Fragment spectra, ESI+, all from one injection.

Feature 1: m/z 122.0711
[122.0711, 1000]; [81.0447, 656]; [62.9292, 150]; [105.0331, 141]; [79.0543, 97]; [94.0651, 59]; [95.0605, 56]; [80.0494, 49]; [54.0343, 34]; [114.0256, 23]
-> Composition C6H8N3+; not identified further. Observed at 2.3 min.
Peak assignments: 54.0343: C3H4N+; 80.0494: C5H6N+; 81.0447: C4H5N2+; 95.0605: C5H7N2+; 122.0711: C6H8N3+ precursor

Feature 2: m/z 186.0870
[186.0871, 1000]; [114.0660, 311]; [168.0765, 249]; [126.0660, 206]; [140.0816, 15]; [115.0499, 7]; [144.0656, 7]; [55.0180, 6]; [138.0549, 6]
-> Ion C7H12N3O3+, likely [M+H]+ of C7H11N3O3; structure open. Observed at 2.3 min.
Peak assignments: 114.0660: C4H8N3O+; 126.0660: C5H8N3O+; 140.0816: C6H10N3O+; 168.0765: C7H10N3O2+; 186.0871: C7H12N3O3+ precursor
Ranked candidates for C7H11N3O3 [M+H]+: CN1CC(=O)NC1=NCCC(=O)O (0.09); 3-(2-amino-6-oxo-4,5-dihydropyrimidin-3-yl)propanoic acid, NC1=NC(=O)CCN1CCC(=O)O (0.05); something else (0.86)

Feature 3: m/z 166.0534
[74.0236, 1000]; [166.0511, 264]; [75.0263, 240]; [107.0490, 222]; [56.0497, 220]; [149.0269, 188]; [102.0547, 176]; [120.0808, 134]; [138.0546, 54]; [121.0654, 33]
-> C5H11NO3S, seen as [M+H]+. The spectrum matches Methionine sulfoxide, CS(=O)CCC(N)C(=O)O (MSI level 2). A positional isomer or stereoisomer could give the same spectrum. Observed at 2.4 min.
Peak assignments: 56.0497: C3H6N+; 74.0236: C2H4NO2+; 102.0547: C4H8NO2+ (piece *CCC(N)C(=O)O); 149.0269: C5H9O3S+; 166.0511: C5H12NO3S+ precursor

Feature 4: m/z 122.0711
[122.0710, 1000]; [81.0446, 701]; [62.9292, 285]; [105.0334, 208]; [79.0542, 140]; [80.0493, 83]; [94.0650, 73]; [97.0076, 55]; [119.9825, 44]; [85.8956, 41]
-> Composition C6H8N3+; not identified further. Observed at 2.4 min.
Peak assignments: 80.0493: C5H6N+; 81.0446: C4H5N2+; 122.0710: C6H8N3+ precursor

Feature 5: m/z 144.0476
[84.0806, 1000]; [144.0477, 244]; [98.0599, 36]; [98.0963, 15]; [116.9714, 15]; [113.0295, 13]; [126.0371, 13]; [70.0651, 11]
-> Composition C6H10NOS+; not identified further. Observed at 2.4 min.
Peak assignments: 84.0806: C5H10N+; 144.0477: C6H10NOS+ precursor

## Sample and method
Source: Homo sapiens
Material: stool
Treatment: omnivore diet
Extract: lyophilized
Method: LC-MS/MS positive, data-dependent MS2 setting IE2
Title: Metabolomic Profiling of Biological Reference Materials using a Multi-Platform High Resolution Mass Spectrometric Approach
